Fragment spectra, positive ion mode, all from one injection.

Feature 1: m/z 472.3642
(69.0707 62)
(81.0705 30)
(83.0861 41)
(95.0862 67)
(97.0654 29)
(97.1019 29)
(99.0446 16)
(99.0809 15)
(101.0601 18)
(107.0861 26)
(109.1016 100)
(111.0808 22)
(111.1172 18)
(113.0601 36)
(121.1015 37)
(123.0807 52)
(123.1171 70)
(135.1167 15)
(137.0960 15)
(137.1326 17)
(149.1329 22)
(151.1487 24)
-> Likely formula C26H46O6 ([M+NH4]+, ion C26H50NO6+). Confidence 0.92. Retention time: 150 s.
Assigned peaks: 151.1487 = C11H19+ | 149.1329 = C11H17+ | 137.1326 = C10H17+ | 137.0960 = C9H13O+ | 135.1167 = C10H15+ | 123.1171 = C9H15+ | 121.1015 = C9H13+ | 113.0601 = C6H9O2+ | 111.1172 = C8H15+ | 111.0808 = C7H11O+ | 109.1016 = C8H13+ | 107.0861 = C8H11+ | 101.0601 = C5H9O2+ | 99.0809 = C6H11O+ | 99.0446 = C5H7O2+ | 97.1019 = C7H13+ | 97.0654 = C6H9O+ | 95.0862 = C7H11+ | 83.0861 = C6H11+ | 81.0705 = C6H9+ | 69.0707 = C5H9+

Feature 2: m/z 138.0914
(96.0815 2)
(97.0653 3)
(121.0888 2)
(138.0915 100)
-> The ion is C8H12NO+. Confidence 1.00. Retention time: 344 s.
Assigned peaks: 138.0915 = C8H12NO+ (precursor) | 121.0888 = C8H11N+• | 97.0653 = C6H9O+ (loss of C2H3N) | 96.0815 = C6H10N+ (loss of C2H2O)

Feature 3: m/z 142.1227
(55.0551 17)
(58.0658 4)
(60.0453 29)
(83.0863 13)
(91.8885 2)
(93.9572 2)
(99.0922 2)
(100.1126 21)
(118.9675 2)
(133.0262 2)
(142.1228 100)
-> The ion is C8H16NO+. Confidence 0.99. Retention time: 345 s.
Assigned peaks: 142.1228 = C8H16NO+ (precursor) | 100.1126 = C6H14N+ (loss of C2H2O) | 83.0863 = C6H11+ (loss of C2H5NO) | 60.0453 = C2H6NO+ (loss of C6H10) | 58.0658 = C3H8N+ (loss of C5H8O) | 55.0551 = C4H7+ (loss of C4H9NO)

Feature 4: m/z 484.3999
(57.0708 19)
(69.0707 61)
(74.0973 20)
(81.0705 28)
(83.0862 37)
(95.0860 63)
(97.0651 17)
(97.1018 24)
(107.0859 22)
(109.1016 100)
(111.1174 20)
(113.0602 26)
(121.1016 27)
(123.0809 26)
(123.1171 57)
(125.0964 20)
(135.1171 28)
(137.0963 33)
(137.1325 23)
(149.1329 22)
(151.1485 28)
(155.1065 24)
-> Likely formula C28H50O5 ([M+NH4]+, ion C28H54NO5+). Confidence 0.96. Retention time: 151 s.
Assigned peaks: 155.1065 = C9H15O2+ | 151.1485 = C11H19+ | 149.1329 = C11H17+ | 137.1325 = C10H17+ | 137.0963 = C9H13O+ | 135.1171 = C10H15+ | 125.0964 = C8H13O+ | 123.1171 = C9H15+ | 121.1016 = C9H13+ | 113.0602 = C6H9O2+ | 111.1174 = C8H15+ | 109.1016 = C8H13+ | 107.0859 = C8H11+ | 97.1018 = C7H13+ | 97.0651 = C6H9O+ | 95.0860 = C7H11+ | 83.0862 = C6H11+ | 81.0705 = C6H9+ | 69.0707 = C5H9+ | 57.0708 = C4H9+

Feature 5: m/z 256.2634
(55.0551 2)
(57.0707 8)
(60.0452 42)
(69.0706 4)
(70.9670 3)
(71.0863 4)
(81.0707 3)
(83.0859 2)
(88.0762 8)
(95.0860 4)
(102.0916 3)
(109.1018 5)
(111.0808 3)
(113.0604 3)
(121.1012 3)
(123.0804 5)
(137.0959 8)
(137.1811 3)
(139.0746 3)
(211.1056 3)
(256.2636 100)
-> The ion is C16H34NO+. Confidence 1.00. Retention time: 154 s.
Assigned peaks: 256.2636 = C16H34NO+ (precursor) | 121.1012 = C9H13+ | 111.0808 = C7H11O+ | 109.1018 = C8H13+ | 102.0916 = C5H12NO+ | 95.0860 = C7H11+ | 88.0762 = C4H10NO+ | 83.0859 = C6H11+ | 81.0707 = C6H9+ | 71.0863 = C5H11+ | 69.0706 = C5H9+ | 60.0452 = C2H6NO+ | 57.0707 = C4H9+ | 55.0551 = C4H7+

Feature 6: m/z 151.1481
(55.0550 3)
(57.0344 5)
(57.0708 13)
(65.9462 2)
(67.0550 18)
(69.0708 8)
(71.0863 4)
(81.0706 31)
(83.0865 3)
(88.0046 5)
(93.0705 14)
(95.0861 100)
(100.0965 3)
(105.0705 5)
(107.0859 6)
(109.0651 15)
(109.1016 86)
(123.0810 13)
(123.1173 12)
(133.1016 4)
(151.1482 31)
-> The ion is C11H19+. Confidence 1.00. Retention time: 154 s.
Assigned peaks: 151.1482 = C11H19+ (precursor) | 123.1173 = C9H15+ (loss of C2H4) | 109.1016 = C8H13+ (loss of C3H6) | 107.0859 = C8H11+ (loss of C3H8) | 95.0861 = C7H11+ (loss of C4H8) | 93.0705 = C7H9+ (loss of C4H10) | 81.0706 = C6H9+ (loss of C5H10) | 71.0863 = C5H11+ (loss of C6H8) | 69.0708 = C5H9+ (loss of C6H10) | 67.0550 = C5H7+ (loss of C6H12) | 57.0708 = C4H9+ (loss of C7H10)

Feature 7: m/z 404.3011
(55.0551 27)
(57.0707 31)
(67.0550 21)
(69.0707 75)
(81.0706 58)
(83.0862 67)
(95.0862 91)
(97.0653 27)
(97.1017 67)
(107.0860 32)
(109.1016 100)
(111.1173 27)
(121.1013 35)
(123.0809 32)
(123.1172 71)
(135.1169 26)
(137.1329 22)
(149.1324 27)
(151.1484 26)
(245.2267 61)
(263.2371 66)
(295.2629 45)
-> Likely formula C21H38O6 ([M+NH4]+, ion C21H42NO6+). Confidence 0.94. Retention time: 143 s.
Assigned peaks: 263.2371 = C18H31O+ | 245.2267 = C18H29+ | 151.1484 = C11H19+ | 149.1324 = C11H17+ | 137.1329 = C10H17+ | 135.1169 = C10H15+ | 123.1172 = C9H15+ | 121.1013 = C9H13+ | 111.1173 = C8H15+ | 109.1016 = C8H13+ | 107.0860 = C8H11+ | 97.1017 = C7H13+ | 97.0653 = C6H9O+ | 95.0862 = C7H11+ | 83.0862 = C6H11+ | 81.0706 = C6H9+ | 69.0707 = C5H9+ | 67.0550 = C5H7+ | 57.0707 = C4H9+ | 55.0551 = C4H7+

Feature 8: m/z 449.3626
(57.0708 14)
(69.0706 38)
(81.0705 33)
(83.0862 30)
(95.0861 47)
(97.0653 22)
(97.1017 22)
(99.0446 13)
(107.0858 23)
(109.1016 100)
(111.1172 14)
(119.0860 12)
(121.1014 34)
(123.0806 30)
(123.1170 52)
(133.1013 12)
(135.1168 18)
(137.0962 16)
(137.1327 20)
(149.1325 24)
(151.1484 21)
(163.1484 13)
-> The ion is C28H49O4+. Possibly formed in the source. Confidence 0.96. Retention time: 149 s.
Assigned peaks: 163.1484 = C12H19+ | 151.1484 = C11H19+ | 149.1325 = C11H17+ | 137.1327 = C10H17+ | 137.0962 = C9H13O+ | 135.1168 = C10H15+ | 133.1013 = C10H13+ | 123.1170 = C9H15+ | 121.1014 = C9H13+ | 119.0860 = C9H11+ | 111.1172 = C8H15+ | 109.1016 = C8H13+ | 107.0858 = C8H11+ | 99.0446 = C5H7O2+ | 97.1017 = C7H13+ | 97.0653 = C6H9O+ | 95.0861 = C7H11+ | 83.0862 = C6H11+ | 81.0705 = C6H9+ | 69.0706 = C5H9+ | 57.0708 = C4H9+

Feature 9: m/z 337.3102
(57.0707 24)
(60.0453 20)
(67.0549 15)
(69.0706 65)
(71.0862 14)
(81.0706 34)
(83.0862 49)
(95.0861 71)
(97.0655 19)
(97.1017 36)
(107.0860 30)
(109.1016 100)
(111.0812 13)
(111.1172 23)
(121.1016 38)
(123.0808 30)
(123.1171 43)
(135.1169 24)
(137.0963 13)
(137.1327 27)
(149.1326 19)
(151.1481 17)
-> The ion is C22H41O2+. Confidence 1.00. Retention time: 146 s.
Assigned peaks: 151.1481 = C11H19+ | 149.1326 = C11H17+ | 137.1327 = C10H17+ | 137.0963 = C9H13O+ | 135.1169 = C10H15+ | 123.1171 = C9H15+ | 121.1016 = C9H13+ | 111.1172 = C8H15+ | 111.0812 = C7H11O+ | 109.1016 = C8H13+ | 107.0860 = C8H11+ | 97.1017 = C7H13+ | 97.0655 = C6H9O+ | 95.0861 = C7H11+ | 83.0862 = C6H11+ | 81.0706 = C6H9+ | 71.0862 = C5H11+ | 69.0706 = C5H9+ | 67.0549 = C5H7+ | 57.0707 = C4H9+

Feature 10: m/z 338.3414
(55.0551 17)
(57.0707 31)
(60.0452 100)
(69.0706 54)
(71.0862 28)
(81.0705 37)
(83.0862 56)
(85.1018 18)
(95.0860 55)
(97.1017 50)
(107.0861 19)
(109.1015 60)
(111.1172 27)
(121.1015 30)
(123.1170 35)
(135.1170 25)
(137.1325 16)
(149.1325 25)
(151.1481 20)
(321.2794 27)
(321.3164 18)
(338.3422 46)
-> Likely formula C22H43NO ([M+H]+, ion C22H44NO+). Confidence 0.99. Retention time: 151 s.
Assigned peaks: 338.3422 = C22H44NO+ (precursor) | 321.3164 = C22H41O+ (loss of NH3) | 151.1481 = C11H19+ | 149.1325 = C11H17+ | 137.1325 = C10H17+ | 135.1170 = C10H15+ | 123.1170 = C9H15+ | 121.1015 = C9H13+ | 111.1172 = C8H15+ | 109.1015 = C8H13+ | 107.0861 = C8H11+ | 97.1017 = C7H13+ | 95.0860 = C7H11+ | 85.1018 = C6H13+ | 83.0862 = C6H11+ | 81.0705 = C6H9+ | 71.0862 = C5H11+ | 69.0706 = C5H9+ | 60.0452 = C2H6NO+ | 57.0707 = C4H9+ | 55.0551 = C4H7+

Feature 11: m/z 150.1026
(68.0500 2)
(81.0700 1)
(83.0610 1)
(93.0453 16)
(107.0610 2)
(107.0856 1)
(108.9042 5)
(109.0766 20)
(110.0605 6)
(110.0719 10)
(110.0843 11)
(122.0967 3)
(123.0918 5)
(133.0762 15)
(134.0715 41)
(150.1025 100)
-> The ion is C8H12N3+. Confidence 1.00. Retention time: 348 s.
Assigned peaks: 150.1025 = C8H12N3+ (precursor) | 134.0715 = C7H8N3+ (loss of CH4) | 133.0762 = C8H9N2+ (loss of NH3) | 110.0719 = C5H8N3+ (loss of C3H4) | 109.0766 = C6H9N2+ (loss of C2H3N) | 107.0610 = C6H7N2+ (loss of C2H5N) | 93.0453 = C5H5N2+ (loss of C3H7N) | 68.0500 = C4H6N+ (loss of C4H6N2)

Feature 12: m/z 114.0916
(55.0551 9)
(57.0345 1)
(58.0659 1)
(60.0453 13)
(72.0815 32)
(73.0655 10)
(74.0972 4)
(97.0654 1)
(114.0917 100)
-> The ion is C6H12NO+. Confidence 1.00. Retention time: 345 s.
Assigned peaks: 114.0917 = C6H12NO+ (precursor) | 97.0654 = C6H9O+ (loss of NH3) | 73.0655 = C4H9O+ (loss of C2H3N) | 72.0815 = C4H10N+ (loss of C2H2O) | 60.0453 = C2H6NO+ (loss of C4H6) | 58.0659 = C3H8N+ (loss of C3H4O) | 55.0551 = C4H7+ (loss of C2H5NO)

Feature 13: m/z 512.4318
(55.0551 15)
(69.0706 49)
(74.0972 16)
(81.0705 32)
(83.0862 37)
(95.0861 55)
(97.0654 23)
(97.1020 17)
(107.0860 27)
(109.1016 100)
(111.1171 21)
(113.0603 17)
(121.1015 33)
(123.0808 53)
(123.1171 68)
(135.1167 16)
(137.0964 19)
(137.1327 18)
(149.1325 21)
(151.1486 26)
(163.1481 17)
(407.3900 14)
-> Likely formula C30H54O5 ([M+NH4]+, ion C30H58NO5+). Confidence 0.93. Retention time: 151 s.
Assigned peaks: 407.3900 = C27H51O2+ | 163.1481 = C12H19+ | 151.1486 = C11H19+ | 149.1325 = C11H17+ | 137.1327 = C10H17+ | 137.0964 = C9H13O+ | 135.1167 = C10H15+ | 123.1171 = C9H15+ | 121.1015 = C9H13+ | 113.0603 = C6H9O2+ | 111.1171 = C8H15+ | 109.1016 = C8H13+ | 107.0860 = C8H11+ | 97.1020 = C7H13+ | 97.0654 = C6H9O+ | 95.0861 = C7H11+ | 83.0862 = C6H11+ | 81.0705 = C6H9+ | 69.0706 = C5H9+ | 55.0551 = C4H7+

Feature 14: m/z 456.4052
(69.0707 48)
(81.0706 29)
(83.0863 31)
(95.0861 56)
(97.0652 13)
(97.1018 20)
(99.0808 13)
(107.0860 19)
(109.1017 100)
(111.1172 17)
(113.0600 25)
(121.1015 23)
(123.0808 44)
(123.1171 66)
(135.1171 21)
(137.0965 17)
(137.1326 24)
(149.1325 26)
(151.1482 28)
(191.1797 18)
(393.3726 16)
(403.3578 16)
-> The ion is C27H54NO4+. Confidence 0.99. Retention time: 148 s.
Assigned peaks: 403.3578 = C27H47O2+ (loss of 2 H2O + NH3) | 393.3726 = C26H49O2+ (loss of CH5NO2) | 191.1797 = C14H23+ | 151.1482 = C11H19+ | 149.1325 = C11H17+ | 137.1326 = C10H17+ | 137.0965 = C9H13O+ | 135.1171 = C10H15+ | 123.1171 = C9H15+ | 121.1015 = C9H13+ | 113.0600 = C6H9O2+ | 111.1172 = C8H15+ | 109.1017 = C8H13+ | 107.0860 = C8H11+ | 99.0808 = C6H11O+ | 97.1018 = C7H13+ | 97.0652 = C6H9O+ | 95.0861 = C7H11+ | 83.0863 = C6H11+ | 81.0706 = C6H9+ | 69.0707 = C5H9+

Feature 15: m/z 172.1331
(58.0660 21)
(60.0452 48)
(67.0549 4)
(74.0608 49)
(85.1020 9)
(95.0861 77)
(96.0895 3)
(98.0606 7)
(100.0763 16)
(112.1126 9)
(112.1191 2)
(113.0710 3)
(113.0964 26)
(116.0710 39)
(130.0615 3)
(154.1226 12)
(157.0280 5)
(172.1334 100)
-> The ion is C9H18NO2+. Confidence 1.00. Retention time: 347 s.
Assigned peaks: 172.1334 = C9H18NO2+ (precursor) | 154.1226 = C9H16NO+ (loss of H2O) | 116.0710 = C5H10NO2+ (loss of C4H8) | 113.0964 = C7H13O+ (loss of C2H5NO) | 112.1126 = C7H14N+ (loss of C2H4O2) | 100.0763 = C5H10NO+ (loss of C4H8O) | 98.0606 = C5H8NO+ (loss of C4H10O) | 95.0861 = C7H11+ (loss of C2H7NO2) | 85.1020 = C6H13+ (loss of C3H5NO2) | 74.0608 = C3H8NO+ (loss of C6H10O) | 67.0549 = C5H7+ | 60.0452 = C2H6NO+ | 58.0660 = C3H8N+

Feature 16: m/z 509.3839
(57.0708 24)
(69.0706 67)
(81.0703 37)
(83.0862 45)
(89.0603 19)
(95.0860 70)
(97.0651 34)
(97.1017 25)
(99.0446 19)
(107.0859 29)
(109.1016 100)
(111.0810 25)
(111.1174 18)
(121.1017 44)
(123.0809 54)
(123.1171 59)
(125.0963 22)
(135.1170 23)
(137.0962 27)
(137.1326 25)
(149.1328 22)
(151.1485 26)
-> The ion is C30H53O6+. Confidence 1.00. Retention time: 149 s.
Assigned peaks: 151.1485 = C11H19+ | 149.1328 = C11H17+ | 137.1326 = C10H17+ | 137.0962 = C9H13O+ | 135.1170 = C10H15+ | 125.0963 = C8H13O+ | 123.1171 = C9H15+ | 121.1017 = C9H13+ | 111.1174 = C8H15+ | 111.0810 = C7H11O+ | 109.1016 = C8H13+ | 107.0859 = C8H11+ | 99.0446 = C5H7O2+ | 97.1017 = C7H13+ | 97.0651 = C6H9O+ | 95.0860 = C7H11+ | 83.0862 = C6H11+ | 81.0703 = C6H9+ | 69.0706 = C5H9+ | 57.0708 = C4H9+

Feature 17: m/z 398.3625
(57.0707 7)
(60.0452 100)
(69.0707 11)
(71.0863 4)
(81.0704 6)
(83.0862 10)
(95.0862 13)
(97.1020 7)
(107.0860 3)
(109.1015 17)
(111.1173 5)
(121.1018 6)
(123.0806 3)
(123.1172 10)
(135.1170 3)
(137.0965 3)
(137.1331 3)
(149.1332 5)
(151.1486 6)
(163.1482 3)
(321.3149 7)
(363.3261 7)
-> The ion is C24H48NO3+. Confidence 0.90. Retention time: 155 s.
Assigned peaks: 363.3261 = C24H43O2+ (loss of H2O + NH3) | 151.1486 = C11H19+ | 149.1332 = C11H17+ | 123.1172 = C9H15+ | 121.1018 = C9H13+ | 111.1173 = C8H15+ | 109.1015 = C8H13+ | 97.1020 = C7H13+ | 95.0862 = C7H11+ | 83.0862 = C6H11+ | 81.0704 = C6H9+ | 71.0863 = C5H11+ | 69.0707 = C5H9+ | 60.0452 = C2H6NO+ | 57.0707 = C4H9+

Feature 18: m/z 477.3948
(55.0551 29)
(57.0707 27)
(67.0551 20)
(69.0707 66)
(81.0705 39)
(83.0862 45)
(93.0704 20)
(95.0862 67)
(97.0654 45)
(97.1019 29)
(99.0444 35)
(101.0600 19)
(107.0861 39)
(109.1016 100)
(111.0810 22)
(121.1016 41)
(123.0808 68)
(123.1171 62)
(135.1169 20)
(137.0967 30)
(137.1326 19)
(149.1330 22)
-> Likely formula C30H52O4 ([M+H]+, ion C30H53O4+). Confidence 0.83. Retention time: 148 s.
Assigned peaks: 149.1330 = C11H17+ | 137.1326 = C10H17+ | 137.0967 = C9H13O+ | 135.1169 = C10H15+ | 123.1171 = C9H15+ | 121.1016 = C9H13+ | 111.0810 = C7H11O+ | 109.1016 = C8H13+ | 107.0861 = C8H11+ | 101.0600 = C5H9O2+ | 99.0444 = C5H7O2+ | 97.1019 = C7H13+ | 97.0654 = C6H9O+ | 95.0862 = C7H11+ | 93.0704 = C7H9+ | 83.0862 = C6H11+ | 81.0705 = C6H9+ | 69.0707 = C5H9+ | 67.0551 = C5H7+ | 57.0707 = C4H9+ | 55.0551 = C4H7+

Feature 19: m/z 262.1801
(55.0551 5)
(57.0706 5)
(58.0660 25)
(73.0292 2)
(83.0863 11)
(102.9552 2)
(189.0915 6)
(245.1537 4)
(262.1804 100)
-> The ion is C16H24NO2+. Confidence 1.00. Retention time: 348 s.
Assigned peaks: 262.1804 = C16H24NO2+ (precursor) | 245.1537 = C16H21O2+ (loss of NH3) | 189.0915 = C12H13O2+ (loss of C4H11N) | 83.0863 = C6H11+ | 73.0292 = C3H5O2+ | 58.0660 = C3H8N+ | 57.0706 = C4H9+ | 55.0551 = C4H7+

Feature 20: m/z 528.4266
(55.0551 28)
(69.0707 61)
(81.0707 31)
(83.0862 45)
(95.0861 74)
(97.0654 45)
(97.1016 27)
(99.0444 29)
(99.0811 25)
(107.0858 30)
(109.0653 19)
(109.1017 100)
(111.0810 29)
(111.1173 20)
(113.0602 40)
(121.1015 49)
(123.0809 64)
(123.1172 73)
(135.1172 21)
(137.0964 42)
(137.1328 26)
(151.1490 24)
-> Likely formula C30H54O6 ([M+NH4]+, ion C30H58NO6+). Confidence 0.94. Retention time: 144 s.
Assigned peaks: 151.1490 = C11H19+ | 137.1328 = C10H17+ | 137.0964 = C9H13O+ | 135.1172 = C10H15+ | 123.1172 = C9H15+ | 121.1015 = C9H13+ | 113.0602 = C6H9O2+ | 111.1173 = C8H15+ | 111.0810 = C7H11O+ | 109.1017 = C8H13+ | 109.0653 = C7H9O+ | 107.0858 = C8H11+ | 99.0811 = C6H11O+ | 99.0444 = C5H7O2+ | 97.1016 = C7H13+ | 97.0654 = C6H9O+ | 95.0861 = C7H11+ | 83.0862 = C6H11+ | 81.0707 = C6H9+ | 69.0707 = C5H9+ | 55.0551 = C4H7+

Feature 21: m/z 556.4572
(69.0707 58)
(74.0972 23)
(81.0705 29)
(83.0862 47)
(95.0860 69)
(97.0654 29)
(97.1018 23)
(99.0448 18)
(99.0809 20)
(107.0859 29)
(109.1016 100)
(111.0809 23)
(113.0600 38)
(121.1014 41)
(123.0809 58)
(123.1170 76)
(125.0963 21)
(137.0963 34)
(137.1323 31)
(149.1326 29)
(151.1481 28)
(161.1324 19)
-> The ion is C32H62NO6+. Confidence 0.95. Retention time: 154 s.
Assigned peaks: 161.1324 = C12H17+ | 151.1481 = C11H19+ | 149.1326 = C11H17+ | 137.1323 = C10H17+ | 137.0963 = C9H13O+ | 125.0963 = C8H13O+ | 123.1170 = C9H15+ | 121.1014 = C9H13+ | 113.0600 = C6H9O2+ | 111.0809 = C7H11O+ | 109.1016 = C8H13+ | 107.0859 = C8H11+ | 99.0809 = C6H11O+ | 99.0448 = C5H7O2+ | 97.1018 = C7H13+ | 97.0654 = C6H9O+ | 95.0860 = C7H11+ | 83.0862 = C6H11+ | 81.0705 = C6H9+ | 69.0707 = C5H9+

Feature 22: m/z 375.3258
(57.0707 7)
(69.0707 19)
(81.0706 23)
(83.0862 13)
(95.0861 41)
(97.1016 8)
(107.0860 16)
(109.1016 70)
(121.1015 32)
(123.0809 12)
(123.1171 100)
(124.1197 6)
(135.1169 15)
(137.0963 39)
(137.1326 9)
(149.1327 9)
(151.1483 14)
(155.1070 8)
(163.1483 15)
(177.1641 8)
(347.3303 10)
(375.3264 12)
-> The ion is C25H43O2+. Confidence 0.97. Retention time: 152 s.
Structure candidates for C25H42O2 [M+H]+, most likely first: C=C1CCC2C(C)(C)CCCC2(C)C1CCC(C)=CCCC(C)OC(C)=O 0.12 | CCC1(C)CCC2C(C)(CC)C(C)CCC2(C)C1CC(C)C1=CCOC1=O 0.04 | none of these 0.84
Assigned peaks: 375.3264 = C25H43O2+ (precursor) | 177.1641 = C13H21+ | 163.1483 = C12H19+ | 155.1070 = C9H15O2+ | 151.1483 = C11H19+ | 149.1327 = C11H17+ | 137.1326 = C10H17+ | 137.0963 = C9H13O+ | 135.1169 = C10H15+ | 123.1171 = C9H15+ | 121.1015 = C9H13+ | 109.1016 = C8H13+ | 107.0860 = C8H11+ | 97.1016 = C7H13+ | 95.0861 = C7H11+ | 83.0862 = C6H11+ | 81.0706 = C6H9+ | 69.0707 = C5H9+ | 57.0707 = C4H9+

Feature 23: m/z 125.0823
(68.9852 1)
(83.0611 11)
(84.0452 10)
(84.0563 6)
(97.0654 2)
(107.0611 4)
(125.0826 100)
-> The ion is C5H9N4+. Confidence 1.00. Retention time: 344 s.
Assigned peaks: 125.0826 = C5H9N4+ (precursor) | 84.0563 = C3H6N3+ (loss of C2H3N) | 83.0611 = C4H7N2+ (loss of CH2N2)

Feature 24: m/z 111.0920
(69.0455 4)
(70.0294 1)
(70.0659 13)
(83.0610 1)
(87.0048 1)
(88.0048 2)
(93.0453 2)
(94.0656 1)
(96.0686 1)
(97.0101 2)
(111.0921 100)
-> The ion is C6H11N2+. Confidence 1.00. Retention time: 347 s.
Assigned peaks: 111.0921 = C6H11N2+ (precursor) | 94.0656 = C6H8N+ (loss of NH3) | 83.0610 = C4H7N2+ (loss of C2H4) | 70.0659 = C4H8N+ (loss of C2H3N) | 69.0455 = C3H5N2+ (loss of C3H6)

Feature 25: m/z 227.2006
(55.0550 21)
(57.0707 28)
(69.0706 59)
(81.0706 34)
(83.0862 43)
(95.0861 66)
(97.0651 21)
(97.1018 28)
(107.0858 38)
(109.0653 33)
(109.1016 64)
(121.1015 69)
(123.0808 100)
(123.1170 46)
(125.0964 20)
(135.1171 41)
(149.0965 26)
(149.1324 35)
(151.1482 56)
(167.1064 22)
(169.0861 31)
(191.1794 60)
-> Likely formula C14H26O2 ([M+H]+, ion C14H27O2+). Confidence 0.92. Retention time: 147 s.
Assigned peaks: 191.1794 = C14H23+ (loss of 2 H2O) | 151.1482 = C11H19+ (loss of C3H8O2) | 149.1324 = C11H17+ (loss of C3H10O2) | 125.0964 = C8H13O+ | 123.1170 = C9H15+ | 121.1015 = C9H13+ | 109.1016 = C8H13+ | 109.0653 = C7H9O+ | 107.0858 = C8H11+ | 97.1018 = C7H13+ | 97.0651 = C6H9O+ | 95.0861 = C7H11+ | 83.0862 = C6H11+ | 81.0706 = C6H9+ | 69.0706 = C5H9+ | 57.0707 = C4H9+ | 55.0550 = C4H7+

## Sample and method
Acquired on: Q Exactive
Study design: Human fecal samples collected from participants at several sites over a series of study days, analysed by untargeted LC-MS/MS. This follow-up extends an earlier dataset; the design appears to be a time series per participant, with blanks, standards and wash runs for quality control.
Run details: method: C18 RP-UHPLC, positive LC-MS/MS, Q Exactive; run type: blank
Study: SEED - Hyperbaric Follow-Up Nov 2020
